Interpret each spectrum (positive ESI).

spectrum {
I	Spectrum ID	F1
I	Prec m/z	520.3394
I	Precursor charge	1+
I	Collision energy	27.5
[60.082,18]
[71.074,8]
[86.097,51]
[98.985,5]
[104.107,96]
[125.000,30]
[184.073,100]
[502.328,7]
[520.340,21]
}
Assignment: Fragments are those of a lysophosphatidylcholine. Mass fits LPC 18:2, C26H50NO7P, as [M+H]+.
Peak formulas, by exact mass: 60.082 = C3H10N+; 86.097 = C5H12N+; 98.985 = H4O4P+; 104.107 = C5H14NO+; 125.000 = C2H6O4P+; 184.073 = C5H15NO4P+; 502.328 = C26H49NO6P+ (loss of H2O); 520.340 = C26H51NO7P+ precursor

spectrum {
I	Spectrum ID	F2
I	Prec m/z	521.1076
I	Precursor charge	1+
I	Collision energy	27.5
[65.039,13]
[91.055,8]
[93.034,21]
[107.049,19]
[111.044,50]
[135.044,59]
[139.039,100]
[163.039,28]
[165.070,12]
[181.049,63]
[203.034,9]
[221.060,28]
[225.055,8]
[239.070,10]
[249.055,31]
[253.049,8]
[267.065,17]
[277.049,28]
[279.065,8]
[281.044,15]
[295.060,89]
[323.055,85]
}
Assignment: Likely formula C27H20O11 ([M+H]+, ion C27H21O11+).
Peak formulas, by exact mass: 65.039 = C5H5+; 91.055 = C7H7+; 93.034 = C6H5O+; 107.049 = C7H7O+; 111.044 = C6H7O2+; 135.044 = C8H7O2+; 139.039 = C7H7O3+; 163.039 = C9H7O3+; 165.070 = C13H9+; 181.049 = C9H9O4+; 203.034 = C11H7O4+; 221.060 = C15H9O2+; 225.055 = C14H9O3+; 239.070 = C15H11O3+; 249.055 = C16H9O3+; 253.049 = C15H9O4+; 267.065 = C16H11O4+; 277.049 = C17H9O4+; 279.065 = C17H11O4+; 281.044 = C16H9O5+; 295.060 = C17H11O5+; 323.055 = C18H11O6+ (loss of C9H10O5)
Chance of each structure for C27H22O12 [M+H-H2O]+: 0.09 Lithospermic acid, O=C(C=Cc1ccc(O)c2c1C(C(=O)O)C(c1ccc(O)c(O)c1)O2)OC(Cc1ccc(O)c(O)c1)C(=O)O; 0.08 O=C(O)C=Cc1ccc(O)c2c1C(C(=O)OC(Cc1ccc(O)c(O)c1)C(=O)O)C(c1ccc(O)c(O)c1)O2; 0.83 not listed

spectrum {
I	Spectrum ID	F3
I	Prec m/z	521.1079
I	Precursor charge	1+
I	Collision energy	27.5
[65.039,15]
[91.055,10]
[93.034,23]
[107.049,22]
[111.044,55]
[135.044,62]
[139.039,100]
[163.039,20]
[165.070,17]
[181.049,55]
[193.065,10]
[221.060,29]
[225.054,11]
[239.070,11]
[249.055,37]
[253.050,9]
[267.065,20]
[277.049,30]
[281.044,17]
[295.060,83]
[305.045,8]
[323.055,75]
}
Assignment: Likely formula C27H20O11 ([M+H]+, ion C27H21O11+).
Peak formulas, by exact mass: 65.039 = C5H5+; 91.055 = C7H7+; 93.034 = C6H5O+; 107.049 = C7H7O+; 111.044 = C6H7O2+; 135.044 = C8H7O2+; 139.039 = C7H7O3+; 163.039 = C9H7O3+; 165.070 = C13H9+; 181.049 = C9H9O4+; 193.065 = C14H9O+; 221.060 = C15H9O2+; 225.054 = C14H9O3+; 239.070 = C15H11O3+; 249.055 = C16H9O3+; 253.050 = C15H9O4+; 267.065 = C16H11O4+; 277.049 = C17H9O4+; 281.044 = C16H9O5+; 295.060 = C17H11O5+; 323.055 = C18H11O6+ (loss of C9H10O5)
Chance of each structure for C27H22O12 [M+H-H2O]+: 0.09 Lithospermic acid, O=C(C=Cc1ccc(O)c2c1C(C(=O)O)C(c1ccc(O)c(O)c1)O2)OC(Cc1ccc(O)c(O)c1)C(=O)O; 0.08 O=C(O)C=Cc1ccc(O)c2c1C(C(=O)OC(Cc1ccc(O)c(O)c1)C(=O)O)C(c1ccc(O)c(O)c1)O2; 0.83 not listed

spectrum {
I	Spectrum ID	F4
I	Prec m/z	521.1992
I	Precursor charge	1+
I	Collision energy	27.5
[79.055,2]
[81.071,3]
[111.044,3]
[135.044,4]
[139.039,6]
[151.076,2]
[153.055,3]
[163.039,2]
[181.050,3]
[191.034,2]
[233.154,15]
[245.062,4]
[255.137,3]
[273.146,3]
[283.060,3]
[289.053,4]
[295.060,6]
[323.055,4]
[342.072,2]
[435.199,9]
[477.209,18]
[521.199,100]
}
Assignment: Likely formula C24H34O11 ([M+Na]+, ion C24H34NaO11+).
Peak formulas, by exact mass: 79.055 = C6H7+; 81.071 = C6H9+; 111.044 = C6H7O2+; 135.044 = C8H7O2+; 139.039 = C7H7O3+; 151.076 = C9H11O2+; 153.055 = C8H9O3+; 163.039 = C9H7O3+; 181.050 = C9H9O4+; 191.034 = C10H7O4+; 233.154 = C15H21O2+; 273.146 = C15H22NaO3+; 283.060 = C16H11O5+; 289.053 = C9H14NaO9+; 435.199 = C21H32NaO8+ (loss of C3H2O3); 477.209 = C23H34NaO9+ (loss of CO2); 521.199 = C24H34NaO11+ precursor

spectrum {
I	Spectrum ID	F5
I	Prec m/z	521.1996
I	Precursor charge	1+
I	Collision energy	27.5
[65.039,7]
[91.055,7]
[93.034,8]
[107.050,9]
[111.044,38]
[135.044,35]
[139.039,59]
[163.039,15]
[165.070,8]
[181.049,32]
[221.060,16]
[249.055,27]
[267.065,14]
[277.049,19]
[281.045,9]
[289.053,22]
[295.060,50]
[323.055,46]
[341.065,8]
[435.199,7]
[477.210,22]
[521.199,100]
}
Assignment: Likely formula C24H34O11 ([M+Na]+, ion C24H34NaO11+).
Peak formulas, by exact mass: 65.039 = C5H5+; 91.055 = C7H7+; 93.034 = C6H5O+; 107.050 = C7H7O+; 111.044 = C6H7O2+; 135.044 = C8H7O2+; 139.039 = C7H7O3+; 163.039 = C9H7O3+; 165.070 = C13H9+; 181.049 = C9H9O4+; 221.060 = C15H9O2+; 249.055 = C16H9O3+; 267.065 = C16H11O4+; 277.049 = C17H9O4+; 281.045 = C16H9O5+; 289.053 = C9H14NaO9+; 435.199 = C21H32NaO8+ (loss of C3H2O3); 477.210 = C23H34NaO9+ (loss of CO2); 521.199 = C24H34NaO11+ precursor

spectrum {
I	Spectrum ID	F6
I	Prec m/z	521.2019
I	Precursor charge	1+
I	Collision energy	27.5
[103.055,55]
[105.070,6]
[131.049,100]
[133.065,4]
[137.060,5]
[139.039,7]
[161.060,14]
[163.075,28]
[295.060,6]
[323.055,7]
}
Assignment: Ion formula C26H33O11+; adduct and structure open.
Peak formulas, by exact mass: 103.055 = C8H7+; 105.070 = C8H9+; 131.049 = C9H7O+; 133.065 = C9H9O+; 137.060 = C8H9O2+; 139.039 = C7H7O3+; 161.060 = C10H9O2+; 163.075 = C10H11O2+

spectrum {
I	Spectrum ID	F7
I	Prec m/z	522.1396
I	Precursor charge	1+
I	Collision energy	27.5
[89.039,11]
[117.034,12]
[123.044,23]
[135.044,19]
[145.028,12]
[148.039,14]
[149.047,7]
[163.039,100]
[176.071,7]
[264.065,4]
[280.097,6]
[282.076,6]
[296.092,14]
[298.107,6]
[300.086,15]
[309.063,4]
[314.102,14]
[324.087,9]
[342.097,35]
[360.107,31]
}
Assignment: Ion formula C27H24NO10+; adduct and structure open.
Peak formulas, by exact mass: 89.039 = C7H5+; 117.034 = C8H5O+; 123.044 = C7H7O2+; 135.044 = C8H7O2+; 145.028 = C9H5O2+; 148.039 = C8H6NO2+; 163.039 = C9H7O3+; 176.071 = C10H10NO2+; 264.065 = C16H10NO3+; 280.097 = C17H14NO3+; 282.076 = C16H12NO4+; 296.092 = C17H14NO4+; 298.107 = C17H16NO4+; 300.086 = C16H14NO5+; 314.102 = C17H16NO5+; 324.087 = C18H14NO5+ (loss of C9H10O5); 342.097 = C18H16NO6+ (loss of C9H8O4); 360.107 = C18H18NO7+ (loss of C9H6O3)

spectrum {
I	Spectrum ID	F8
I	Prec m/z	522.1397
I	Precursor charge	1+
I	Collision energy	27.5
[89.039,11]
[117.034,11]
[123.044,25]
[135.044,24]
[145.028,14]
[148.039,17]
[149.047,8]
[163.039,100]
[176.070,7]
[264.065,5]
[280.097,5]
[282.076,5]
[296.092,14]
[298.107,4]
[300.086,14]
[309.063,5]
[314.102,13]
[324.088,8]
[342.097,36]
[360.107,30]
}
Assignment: Ion formula C27H24NO10+; adduct and structure open.
Peak formulas, by exact mass: 89.039 = C7H5+; 117.034 = C8H5O+; 123.044 = C7H7O2+; 135.044 = C8H7O2+; 145.028 = C9H5O2+; 148.039 = C8H6NO2+; 163.039 = C9H7O3+; 176.070 = C10H10NO2+; 264.065 = C16H10NO3+; 280.097 = C17H14NO3+; 282.076 = C16H12NO4+; 296.092 = C17H14NO4+; 298.107 = C17H16NO4+; 300.086 = C16H14NO5+; 314.102 = C17H16NO5+; 324.088 = C18H14NO5+ (loss of C9H10O5); 342.097 = C18H16NO6+ (loss of C9H8O4); 360.107 = C18H18NO7+ (loss of C9H6O3)

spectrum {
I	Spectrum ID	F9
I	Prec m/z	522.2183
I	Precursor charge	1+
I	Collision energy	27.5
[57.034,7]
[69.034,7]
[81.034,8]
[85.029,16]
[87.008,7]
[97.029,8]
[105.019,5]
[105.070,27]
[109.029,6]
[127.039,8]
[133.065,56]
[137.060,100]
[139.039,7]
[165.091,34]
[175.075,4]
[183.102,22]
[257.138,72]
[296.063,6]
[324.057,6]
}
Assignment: Likely formula C22H32O13 ([M+NH4]+, ion C22H36NO13+).
Peak formulas, by exact mass: 57.034 = C3H5O+; 69.034 = C4H5O+; 81.034 = C5H5O+; 85.029 = C4H5O2+; 87.008 = C3H3O3+; 97.029 = C5H5O2+; 105.019 = C3H5O4+; 105.070 = C8H9+; 109.029 = C6H5O2+; 127.039 = C6H7O3+; 133.065 = C9H9O+; 137.060 = C8H9O2+; 139.039 = C7H7O3+; 165.091 = C10H13O2+; 175.075 = C11H11O2+; 183.102 = C10H15O3+; 257.138 = C13H21O5+; 296.063 = C9H14NO10+; 324.057 = C10H14NO11+ (loss of C12H22O2)
Chance of each structure for C22H32O13 [M+NH4]+: 0.11 COc1cc(CCCO)ccc1OC(CO)COC1OC(COC(=O)CC(=O)O)C(O)C(O)C1O (in silico); 0.89 not listed

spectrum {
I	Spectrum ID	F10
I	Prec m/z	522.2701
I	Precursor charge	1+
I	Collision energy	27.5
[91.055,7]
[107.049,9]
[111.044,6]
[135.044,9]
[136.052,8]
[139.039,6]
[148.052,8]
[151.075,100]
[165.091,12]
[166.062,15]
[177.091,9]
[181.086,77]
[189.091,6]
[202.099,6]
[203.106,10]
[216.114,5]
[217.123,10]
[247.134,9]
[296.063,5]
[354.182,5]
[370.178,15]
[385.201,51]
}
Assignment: Likely formula C27H36O9 ([M+NH4]+, ion C27H40NO9+).
Peak formulas, by exact mass: 91.055 = C7H7+; 107.049 = C7H7O+; 111.044 = C6H7O2+; 135.044 = C8H7O2+; 139.039 = C7H7O3+; 151.075 = C9H11O2+; 165.091 = C10H13O2+; 166.062 = C9H10O3+•; 177.091 = C11H13O2+; 181.086 = C10H13O3+; 189.091 = C12H13O2+; 203.106 = C13H15O2+; 217.123 = C14H17O2+; 247.134 = C15H19O3+; 370.178 = C22H26O5+•; 385.201 = C23H29O5+ (loss of C4H11NO4)
Chance of each structure for C27H36O9 [M+NH4]+: 0.50 COc1ccc(CC(COC(C)=O)C(COC(C)=O)Cc2cc(OC)c(OC)c(OC)c2)cc1OC; 0.50 not listed

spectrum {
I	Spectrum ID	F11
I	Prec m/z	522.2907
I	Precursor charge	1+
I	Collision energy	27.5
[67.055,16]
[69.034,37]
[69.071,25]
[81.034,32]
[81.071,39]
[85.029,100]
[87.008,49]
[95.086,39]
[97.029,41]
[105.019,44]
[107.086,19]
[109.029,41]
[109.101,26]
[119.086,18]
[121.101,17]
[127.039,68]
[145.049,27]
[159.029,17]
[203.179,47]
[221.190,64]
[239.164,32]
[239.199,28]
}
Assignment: Likely formula C24H40O11 ([M+NH4]+, ion C24H44NO11+). Class: Prenol lipids.
Peak formulas, by exact mass: 67.055 = C5H7+; 69.034 = C4H5O+; 69.071 = C5H9+; 81.034 = C5H5O+; 81.071 = C6H9+; 85.029 = C4H5O2+; 87.008 = C3H3O3+; 95.086 = C7H11+; 97.029 = C5H5O2+; 105.019 = C3H5O4+; 107.086 = C8H11+; 109.029 = C6H5O2+; 109.101 = C8H13+; 119.086 = C9H11+; 121.101 = C9H13+; 127.039 = C6H7O3+; 145.049 = C6H9O4+; 159.029 = C6H7O5+; 203.179 = C15H23+; 221.190 = C15H25O+; 239.164 = C14H23O3+

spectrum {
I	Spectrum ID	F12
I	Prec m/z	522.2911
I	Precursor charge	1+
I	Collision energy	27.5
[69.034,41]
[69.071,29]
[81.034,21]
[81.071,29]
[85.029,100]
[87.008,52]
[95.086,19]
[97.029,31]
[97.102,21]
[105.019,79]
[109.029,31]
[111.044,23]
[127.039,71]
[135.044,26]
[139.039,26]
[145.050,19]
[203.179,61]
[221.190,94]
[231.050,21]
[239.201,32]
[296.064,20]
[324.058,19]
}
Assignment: Likely formula C24H40O11 ([M+NH4]+, ion C24H44NO11+). Class: Prenol lipids.
Peak formulas, by exact mass: 69.034 = C4H5O+; 69.071 = C5H9+; 81.034 = C5H5O+; 81.071 = C6H9+; 85.029 = C4H5O2+; 87.008 = C3H3O3+; 95.086 = C7H11+; 97.029 = C5H5O2+; 97.102 = C7H13+; 105.019 = C3H5O4+; 109.029 = C6H5O2+; 111.044 = C6H7O2+; 127.039 = C6H7O3+; 135.044 = C8H7O2+; 139.039 = C7H7O3+; 145.050 = C6H9O4+; 203.179 = C15H23+; 221.190 = C15H25O+; 231.050 = C9H11O7+; 239.201 = C15H27O2+
